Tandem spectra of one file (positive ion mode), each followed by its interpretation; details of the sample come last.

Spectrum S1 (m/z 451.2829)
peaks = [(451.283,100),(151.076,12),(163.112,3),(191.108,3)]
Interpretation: The ion is C27H40NaO4+. Another ion of the same compound would help confirm this. Confidence 0.97. Retention 7.4 min.
Peak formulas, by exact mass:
451.283: precursor
191.108: C12H15O2+
163.112: C11H15O+
151.076: C9H11O2+

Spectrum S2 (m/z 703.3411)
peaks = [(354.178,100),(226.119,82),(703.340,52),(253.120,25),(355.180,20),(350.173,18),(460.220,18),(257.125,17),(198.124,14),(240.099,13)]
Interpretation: Ion C32H47N8O10+, likely [M+H]+ of C32H46N8O10; structure open. Confidence 0.95. Retention 3.6 min.
Peak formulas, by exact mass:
703.340: precursor
226.119: C10H16N3O3+
198.124: C9H16N3O2+
Candidates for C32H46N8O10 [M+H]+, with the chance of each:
NC(=O)CCC(NC(=O)C1CCCN1)C(=O)NC(CCC(N)=O)C(=O)N1CCCC1C(=O)NC(CO)C(=O)NC(Cc1ccccc1)C(=O)O (in silico) 0.13
not listed 0.87

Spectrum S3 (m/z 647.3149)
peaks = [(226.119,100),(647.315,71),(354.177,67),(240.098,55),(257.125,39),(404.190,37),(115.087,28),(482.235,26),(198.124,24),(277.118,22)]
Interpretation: Ion C29H43N8O9+, likely [M+H]+ of C29H42N8O9; structure open. Class: Polypeptides. Confidence 0.99. Retention 3.3 min.
Peak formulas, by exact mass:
647.315: precursor
482.235: C20H32N7O7+
404.190: C14H26N7O7+
354.177: C14H28NO9+
277.118: C14H17N2O4+
240.098: C10H14N3O4+
226.119: C10H16N3O3+
198.124: C9H16N3O2+
115.087: C5H11N2O+
Candidates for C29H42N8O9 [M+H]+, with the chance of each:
NC(=O)CCC(NC(=O)C(CCC(N)=O)NC(=O)C(CCC(N)=O)NC(=O)C1CCCN1)C(=O)NC(Cc1ccccc1)C(=O)O (in silico) 0.23
NC(=O)CCC(N)C(=O)NC(CCC(N)=O)C(=O)NC(CCC(N)=O)C(=O)NC(Cc1ccccc1)C(=O)N1CCCC1C(=O)O 0.04
not listed 0.73

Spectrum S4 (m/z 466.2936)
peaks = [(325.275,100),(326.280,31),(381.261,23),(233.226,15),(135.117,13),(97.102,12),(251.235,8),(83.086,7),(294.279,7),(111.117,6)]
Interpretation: Fragments are those of a lysophosphatidylethanolamine. Mass fits LPE 17:1, C22H44NO7P, as [M+H]+. The chain is known only by its carbons and double bonds. Retention 6.2 min.
Peak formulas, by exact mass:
325.275: C20H37O3+
294.279: C19H36NO+
135.117: C10H15+
111.117: C8H15+
97.102: C7H13+
83.086: C6H11+

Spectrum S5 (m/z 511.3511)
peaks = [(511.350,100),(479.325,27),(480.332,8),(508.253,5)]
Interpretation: The ion is C29H48N2NaO4+. Confidence 0.96. Retention 8.0 min.
Peak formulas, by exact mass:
511.350: precursor
480.332: C28H45N2NaO3+•
479.325: C28H44N2NaO3+ loss of CH4O

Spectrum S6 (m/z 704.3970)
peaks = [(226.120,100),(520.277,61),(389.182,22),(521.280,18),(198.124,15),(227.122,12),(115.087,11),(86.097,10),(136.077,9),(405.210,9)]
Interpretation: Ion C34H54N7O9+, likely [M+H]+ of C34H53N7O9; structure open. Class: Polypeptides. Confidence 0.96. Retention 4.1 min.
Peak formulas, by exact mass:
226.120: C10H16N3O3+
198.124: C9H16N3O2+
136.077: C8H10NO+
115.087: C5H11N2O+
86.097: C5H12N+

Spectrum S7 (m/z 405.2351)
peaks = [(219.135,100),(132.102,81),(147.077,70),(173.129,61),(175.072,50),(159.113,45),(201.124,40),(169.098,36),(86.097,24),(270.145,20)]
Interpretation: Ion C17H33N4O7+, likely [M+H]+ of C17H32N4O7; structure open. Class: Polypeptides. Confidence 0.95. Retention 3.2 min.
Peak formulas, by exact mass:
270.145: C12H20N3O4+
219.135: C9H19N2O4+
201.124: C9H17N2O3+
175.072: C6H11N2O4+
173.129: C8H17N2O2+
169.098: C8H13N2O2+
159.113: C7H15N2O2+
147.077: C5H11N2O3+
132.102: C6H14NO2+
86.097: C5H12N+
Candidates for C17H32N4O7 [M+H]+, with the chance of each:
CC(C)CC(NC(=O)C(CO)NC(=O)C(CO)NC(=O)C(N)C(C)C)C(=O)O (in silico) 0.09
CCC(C)C(NC(=O)C(CO)NC(=O)C(CO)NC(=O)C(N)C(C)C)C(=O)O (in silico) 0.06
not listed 0.85

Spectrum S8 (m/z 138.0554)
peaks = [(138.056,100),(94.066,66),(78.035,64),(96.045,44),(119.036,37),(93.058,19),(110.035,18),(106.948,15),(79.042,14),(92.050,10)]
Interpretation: The ion is C7H8NO2+. Class: Pyridines and derivatives. Confidence 1.00. Retention 0.6 min.
Peak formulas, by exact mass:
138.056: precursor
96.045: C5H6NO+ loss of C2H2O
94.066: C6H8N+ loss of CO2
93.058: C6H7N+•
92.050: C6H6N+ loss of CH2O2
79.042: C5H5N+•
78.035: C5H4N+ loss of C2H4O2

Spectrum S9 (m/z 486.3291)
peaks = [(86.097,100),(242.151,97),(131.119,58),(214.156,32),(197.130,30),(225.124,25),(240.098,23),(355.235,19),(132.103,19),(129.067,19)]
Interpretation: Ion C23H44N5O6+, likely [M+H]+ of C23H43N5O6; structure open. Confidence 0.96. Retention 4.1 min.
Peak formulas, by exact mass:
355.235: C17H31N4O4+
242.151: C11H20N3O3+
240.098: C10H14N3O4+
225.124: C11H17N2O3+
214.156: C10H20N3O2+
197.130: C10H17N2O2+
132.103: C6H14NO2+
131.119: C6H15N2O+
129.067: C5H9N2O2+
86.097: C5H12N+

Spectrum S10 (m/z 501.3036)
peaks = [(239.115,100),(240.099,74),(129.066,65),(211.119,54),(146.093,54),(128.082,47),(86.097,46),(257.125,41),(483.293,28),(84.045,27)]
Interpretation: Ion C22H41N6O7+, likely [M+H]+ of C22H40N6O7; structure open. Class: Polypeptides. Confidence 0.92. Retention 3.7 min.
Peak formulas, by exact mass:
483.293: C22H39N6O6+ loss of H2O
257.125: C10H17N4O4+
240.099: C10H14N3O4+
146.093: C5H12N3O2+
129.066: C5H9N2O2+
128.082: C5H10N3O+
86.097: C5H12N+
84.045: C4H6NO+

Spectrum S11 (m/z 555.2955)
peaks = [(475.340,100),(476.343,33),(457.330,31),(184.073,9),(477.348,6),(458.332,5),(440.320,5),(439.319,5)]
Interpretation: Ion C27H48NaO8S+, likely [M+Na]+ of C27H48O8S; structure open. Class: Steroids and steroid derivatives. Confidence 0.99. Retention 5.5 min.
Peak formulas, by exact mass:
475.340: C27H48NaO5+ loss of SO3
457.330: C27H46NaO4+ loss of H2O4S

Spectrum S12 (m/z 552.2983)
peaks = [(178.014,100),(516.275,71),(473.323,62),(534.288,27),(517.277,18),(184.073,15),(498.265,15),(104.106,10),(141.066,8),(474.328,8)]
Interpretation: Ion C27H47NNaO7S+, likely [M+Na]+ of C27H47NO7S; structure open. Class: Steroids and steroid derivatives. Another ion of the same compound would help confirm this. Confidence 0.93. Retention 5.2 min.
Peak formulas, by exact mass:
534.288: C27H45NNaO6S+ loss of H2O
184.073: C10H11NNaO+

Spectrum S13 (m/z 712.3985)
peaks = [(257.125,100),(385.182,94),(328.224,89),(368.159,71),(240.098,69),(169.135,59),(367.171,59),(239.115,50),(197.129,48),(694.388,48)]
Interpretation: Ion C31H54N9O10+, likely [M+H]+ of C31H53N9O10; structure open. Confidence 0.96. Retention 3.7 min.
Peak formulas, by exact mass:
694.388: C31H52N9O9+ loss of H2O
328.224: C16H30N3O4+
239.115: C10H15N4O3+
197.129: C10H17N2O2+
169.135: C9H17N2O+

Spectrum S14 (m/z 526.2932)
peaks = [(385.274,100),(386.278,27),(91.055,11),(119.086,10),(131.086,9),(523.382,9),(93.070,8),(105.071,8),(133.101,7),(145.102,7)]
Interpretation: Level 3: LPE 22:6 | C27H44NO7P | [M+H]+. Retention 6.2 min.
Peak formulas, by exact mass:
385.274: C25H37O3+
145.102: C11H13+
133.101: C10H13+
131.086: C10H11+
119.086: C9H11+
105.071: C8H9+
93.070: C7H9+
91.055: C7H7+

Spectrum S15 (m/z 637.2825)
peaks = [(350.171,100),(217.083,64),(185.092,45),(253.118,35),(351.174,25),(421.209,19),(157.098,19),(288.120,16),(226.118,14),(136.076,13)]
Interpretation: Ion C28H41N6O11+, likely [M+H]+ of C28H40N6O11; structure open. Class: Polypeptides. Confidence 0.94. Retention 3.7 min.
Peak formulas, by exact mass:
288.120: C11H18N3O6+
253.118: C12H17N2O4+
217.083: C8H13N2O5+
185.092: C8H13N2O3+
157.098: C7H13N2O2+
136.076: C8H10NO+
Candidates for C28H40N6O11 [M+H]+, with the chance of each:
CC(NC(=O)C(CC(=O)O)NC(=O)C(N)C(C)O)C(=O)N1CCCC1C(=O)NC(CO)C(=O)NC(Cc1ccccc1)C(=O)O (in silico) 0.10
not listed 0.90

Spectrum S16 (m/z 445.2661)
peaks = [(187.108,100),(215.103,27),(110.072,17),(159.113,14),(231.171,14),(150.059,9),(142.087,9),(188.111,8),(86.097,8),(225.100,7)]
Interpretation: The ion is C20H37N4O7+. Class: Polypeptides. Possibly formed in the source. Confidence 0.99. Retention 3.9 min.
Peak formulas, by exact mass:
231.171: C11H23N2O3+
225.100: C9H13N4O3+
215.103: C9H15N2O4+
187.108: C8H15N2O3+
159.113: C7H15N2O2+
142.087: C7H12NO2+
110.072: C5H8N3+
86.097: C5H12N+

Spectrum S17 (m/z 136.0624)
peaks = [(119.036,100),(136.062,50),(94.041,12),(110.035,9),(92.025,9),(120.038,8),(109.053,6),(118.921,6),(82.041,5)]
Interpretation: [M+H]+ of Adenine (C5H5N5); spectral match. Nc1ncnc2[nH]cnc12. Compound class: Organoheterocyclic compounds / Imidazopyrimidines. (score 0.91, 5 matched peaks). Retention 0.8 min.
Peak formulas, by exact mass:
136.062: precursor
119.036: C5H3N4+ loss of NH3
94.041: C4H4N3+ loss of CH2N2
92.025: C4H2N3+ loss of CH4N2
82.041: C3H4N3+ loss of C2H2N2

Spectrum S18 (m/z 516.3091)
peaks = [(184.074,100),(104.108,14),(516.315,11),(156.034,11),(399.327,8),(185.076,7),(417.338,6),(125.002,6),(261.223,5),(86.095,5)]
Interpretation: Lipid: LPC 18:4 (C26H46NO7P, [M+H]+). Retention 5.8 min.
Peak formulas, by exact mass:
516.315: precursor
261.223: C18H29O+
184.074: C5H15NO4P+
104.108: C5H14NO+

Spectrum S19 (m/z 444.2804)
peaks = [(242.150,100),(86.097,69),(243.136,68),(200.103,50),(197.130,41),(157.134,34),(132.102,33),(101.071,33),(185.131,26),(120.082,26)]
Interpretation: Ion C20H38N5O6+, likely [M+H]+ of C20H37N5O6; structure open. Confidence 0.93. Retention 3.6 min.
Peak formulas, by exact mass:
243.136: C11H19N2O4+
242.150: C11H20N3O3+
200.103: C8H14N3O3+
197.130: C10H17N2O2+
157.134: C8H17N2O+
132.102: C6H14NO2+
120.082: C8H10N+
101.071: C4H9N2O+
86.097: C5H12N+

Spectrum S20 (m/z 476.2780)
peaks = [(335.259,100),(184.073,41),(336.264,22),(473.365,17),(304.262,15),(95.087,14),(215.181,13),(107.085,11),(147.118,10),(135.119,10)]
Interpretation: The ion is C23H43NO7P+. Class: Glycerophospholipids. Confidence 0.97. Retention 6.0 min.
Peak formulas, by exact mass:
335.259: C21H35O3+
215.181: C16H23+
184.073: C5H15NO4P+
147.118: C11H15+

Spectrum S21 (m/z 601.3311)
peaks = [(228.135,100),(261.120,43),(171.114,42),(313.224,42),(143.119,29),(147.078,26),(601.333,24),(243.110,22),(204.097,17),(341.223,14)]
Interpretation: Ion C25H45N8O9+, likely [M+H]+ of C25H44N8O9; structure open. Class: Polypeptides. Confidence 0.94. Retention 3.4 min.
Peak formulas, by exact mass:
601.333: precursor
341.223: C21H29N2O2+
313.224: C15H29N4O3+
261.120: C9H17N4O5+
228.135: C10H18N3O3+
171.114: C8H15N2O2+
147.078: C5H11N2O3+
143.119: C7H15N2O+

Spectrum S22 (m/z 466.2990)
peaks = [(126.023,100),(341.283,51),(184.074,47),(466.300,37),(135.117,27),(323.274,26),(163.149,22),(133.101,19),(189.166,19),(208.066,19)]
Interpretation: Neutral formula C26H45NO5S ([M+H-H2O]+); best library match Taurolithocholic acid, SMILES CC(CCC(=O)NCCS(=O)(=O)O)C1CCC2C3CCC4CC(O)CCC4(C)C3CCC12C. (Steroids and steroid derivatives). Retention 6.0 min.
Peak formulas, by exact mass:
466.300: precursor
323.274: C24H35+
208.066: C7H14NO4S+ (piece *C(C)CCC(=O)NCCS(=O)(=O)O)
189.166: C14H21+
163.149: C12H19+
135.117: C10H15+
126.023: C2H8NO3S+

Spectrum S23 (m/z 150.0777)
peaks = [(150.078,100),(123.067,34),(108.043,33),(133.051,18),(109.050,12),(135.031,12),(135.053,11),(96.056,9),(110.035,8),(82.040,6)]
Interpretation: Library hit: 3-methyladenine; C6H7N5; [M+H]+; Cn1cnc(N)c2ncnc1-2. The isomer Cn1cnc(=N)c2[nH]cnc21 fits about as well. Compound class: Organoheterocyclic compounds / Imidazopyrimidines. Retention 0.9 min.
Peak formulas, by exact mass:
150.078: precursor
133.051: C6H5N4+ loss of NH3
123.067: C5H7N4+ loss of HCN
108.043: C4H4N4+•
96.056: C4H6N3+ loss of C2H2N2
82.040: C3H4N3+ loss of C3H4N2

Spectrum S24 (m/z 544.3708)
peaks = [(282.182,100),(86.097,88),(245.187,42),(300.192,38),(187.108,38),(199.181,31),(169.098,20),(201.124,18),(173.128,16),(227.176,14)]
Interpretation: Ion C26H50N5O7+, likely [M+H]+ of C26H49N5O7; structure open. Class: Carboxylic acids and derivatives. Confidence 0.99. Retention 4.3 min.
Peak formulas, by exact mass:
300.192: C14H26N3O4+
282.182: C14H24N3O3+
245.187: C12H25N2O3+
227.176: C12H23N2O2+
201.124: C9H17N2O3+
199.181: C11H23N2O+
187.108: C8H15N2O3+
173.128: C8H17N2O2+
169.098: C8H13N2O2+
86.097: C5H12N+

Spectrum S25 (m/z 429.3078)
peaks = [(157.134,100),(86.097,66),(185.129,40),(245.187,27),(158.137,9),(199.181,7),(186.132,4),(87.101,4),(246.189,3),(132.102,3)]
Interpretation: Ion C21H41N4O5+, likely [M+H]+ of C21H40N4O5; structure open. Class: Polypeptides. Confidence 0.99. Retention 4.2 min.
Peak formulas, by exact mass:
245.187: C12H25N2O3+
199.181: C11H23N2O+
185.129: C9H17N2O2+
157.134: C8H17N2O+
86.097: C5H12N+
Candidates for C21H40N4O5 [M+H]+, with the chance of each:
CC(C)CC(NC(=O)C(CC(C)C)NC(=O)C(CC(C)C)NC(=O)C(C)N)C(=O)O (in silico) 0.09
CCC(C)C(NC(=O)C(CC(C)C)NC(=O)C(CC(C)C)NC(=O)C(C)N)C(=O)O (in silico) 0.03
not listed 0.88

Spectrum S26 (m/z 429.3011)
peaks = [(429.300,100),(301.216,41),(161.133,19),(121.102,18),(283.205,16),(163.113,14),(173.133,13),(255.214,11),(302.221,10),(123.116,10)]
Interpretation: The ion is C27H41O4+. Confidence 0.99. Retention 7.3 min.
Peak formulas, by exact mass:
429.300: precursor
301.216: C20H29O2+
283.205: C20H27O+
173.133: C13H17+
163.113: C11H15O+
161.133: C12H17+
123.116: C9H15+
121.102: C9H13+
Candidates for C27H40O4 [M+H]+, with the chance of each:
CC(=O)OC1CC2C3(C)CCCC(C)(C)C3CCC2(C)C2CC=C(C=O)C(C=O)C12C 0.12
not listed 0.88

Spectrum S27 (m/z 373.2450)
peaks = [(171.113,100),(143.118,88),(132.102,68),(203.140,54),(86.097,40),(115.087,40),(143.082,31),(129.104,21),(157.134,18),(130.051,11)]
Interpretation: Ion C17H33N4O5+, likely [M+H]+ of C17H32N4O5; structure open. Class: Polypeptides. Confidence 0.98. Retention 3.5 min.
Peak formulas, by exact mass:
203.140: C9H19N2O3+
171.113: C8H15N2O2+
157.134: C8H17N2O+
143.118: C7H15N2O+
143.082: C6H11N2O2+
132.102: C6H14NO2+
115.087: C5H11N2O+
86.097: C5H12N+

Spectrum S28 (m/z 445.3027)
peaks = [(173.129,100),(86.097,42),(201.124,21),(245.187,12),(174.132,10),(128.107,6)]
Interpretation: Ion C21H41N4O6+, likely [M+H]+ of C21H40N4O6; structure open. Confidence 0.97. Retention 4.2 min.
Peak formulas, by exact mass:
245.187: C12H25N2O3+
201.124: C9H17N2O3+
173.129: C8H17N2O2+
128.107: C7H14NO+
86.097: C5H12N+

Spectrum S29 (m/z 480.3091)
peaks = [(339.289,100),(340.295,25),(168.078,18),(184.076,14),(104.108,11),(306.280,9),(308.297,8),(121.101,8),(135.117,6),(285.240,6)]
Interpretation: The ion is C23H47NO7P+. Class: Glycerophospholipids. Confidence 1.00. Retention 6.5 min.
Peak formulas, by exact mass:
339.289: C21H39O3+
308.297: C20H38NO+
306.280: C20H36NO+
184.076: C12H10NO+
168.078: C5H15NO3P+
135.117: C10H15+
121.101: C9H13+
104.108: C5H14NO+

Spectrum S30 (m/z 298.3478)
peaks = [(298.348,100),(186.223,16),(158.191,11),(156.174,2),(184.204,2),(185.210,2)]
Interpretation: The ion is C20H44N+. Class: Organonitrogen compounds. Confidence 1.00. Retention 6.3 min.
Peak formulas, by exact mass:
298.348: precursor
186.223: C12H28N+
158.191: C10H24N+

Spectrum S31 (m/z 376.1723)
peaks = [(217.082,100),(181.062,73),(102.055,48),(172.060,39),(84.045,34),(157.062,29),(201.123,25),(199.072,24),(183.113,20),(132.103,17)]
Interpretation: Ion C15H26N3O8+, likely [M+H]+ of C15H25N3O8; structure open. Class: Polypeptides. Confidence 0.96. Retention 2.7 min.
Peak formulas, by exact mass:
217.082: C8H13N2O5+
199.072: C8H11N2O4+
183.113: C9H15N2O2+
181.062: C8H9N2O3+
157.062: C6H9N2O3+
132.103: C6H14NO2+
102.055: C4H8NO2+
84.045: C4H6NO+
Candidates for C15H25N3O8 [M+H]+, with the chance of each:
Asp-Glu-Leu, CC(C)CC(NC(=O)C(CCC(=O)O)NC(=O)C(N)CC(=O)O)C(=O)O 0.10
Asp-Glu-Ile, CCC(C)C(NC(=O)C(CCC(=O)O)NC(=O)C(N)CC(=O)O)C(=O)O 0.07
Glu-Asp-Ile, CCC(C)C(NC(=O)C(CC(=O)O)NC(=O)C(N)CCC(=O)O)C(=O)O 0.04
not listed 0.79

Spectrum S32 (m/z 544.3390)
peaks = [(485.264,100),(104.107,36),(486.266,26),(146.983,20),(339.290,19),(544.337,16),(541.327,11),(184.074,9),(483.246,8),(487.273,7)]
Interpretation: Ion C26H52NNaO7P+, likely [M+Na]+ of C26H52NO7P; structure open. Class: Glycerophospholipids. Confidence 0.97. Retention 6.6 min.
Peak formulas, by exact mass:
544.337: precursor
485.264: C23H43NaO7P+ loss of C3H9N
339.290: C21H39O3+
146.983: C2H5NaO4P+
104.107: C5H14NO+

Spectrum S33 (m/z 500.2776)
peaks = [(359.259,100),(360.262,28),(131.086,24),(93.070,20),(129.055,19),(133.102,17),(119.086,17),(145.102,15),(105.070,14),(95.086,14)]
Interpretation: Lipid: LPE 20:5 (C25H42NO7P, [M+H]+). Retention 5.9 min.
Peak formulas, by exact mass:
359.259: C23H35O3+
145.102: C11H13+
133.102: C10H13+
131.086: C10H11+
129.055: C6H9O3+
119.086: C9H11+
105.070: C8H9+
95.086: C7H11+
93.070: C7H9+

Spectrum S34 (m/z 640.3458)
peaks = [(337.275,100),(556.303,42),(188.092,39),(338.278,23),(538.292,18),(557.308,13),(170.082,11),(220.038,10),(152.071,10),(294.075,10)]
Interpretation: Ion C29H55NO12P+, likely [M+H]+ of C29H54NO12P; structure open. Class: Glycerophospholipids. Confidence 0.98. Retention 6.1 min.
Peak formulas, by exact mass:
337.275: C21H37O3+
294.075: C10H17NO7P+
220.038: C7H11NO5P+
188.092: C8H14NO4+
170.082: C8H12NO3+
152.071: C8H10NO2+
Candidates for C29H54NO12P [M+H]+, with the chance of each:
CCCCCC=CCC=CCCCCCCCC(=O)OCC(O)COP(=O)(O)OCCNCC1(O)OCC(O)C(O)C1O 0.44
CCCCCC=CCC=CCCCCCCCC(=O)OC(CO)COP(=O)(O)OCCNCC1(O)OCC(O)C(O)C1O 0.27
Hexosyl LPE 18:2, CCCCCC=CCC=CCCCCCCCC(=O)OC(CO)COP(=O)(O)OCCNC1OC(CO)C(O)C(O)C1O 0.06
not listed 0.23

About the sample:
Source: Kyphosus
Acquired on: maXis
Sample metadata: gut section: stomach; extract: 50% MeOH/H2O; method: polar C18, ESI positive, DDA, maXis HD; material: gut digesta
Project: Fishgut Samples from Kona June 2019
Accession: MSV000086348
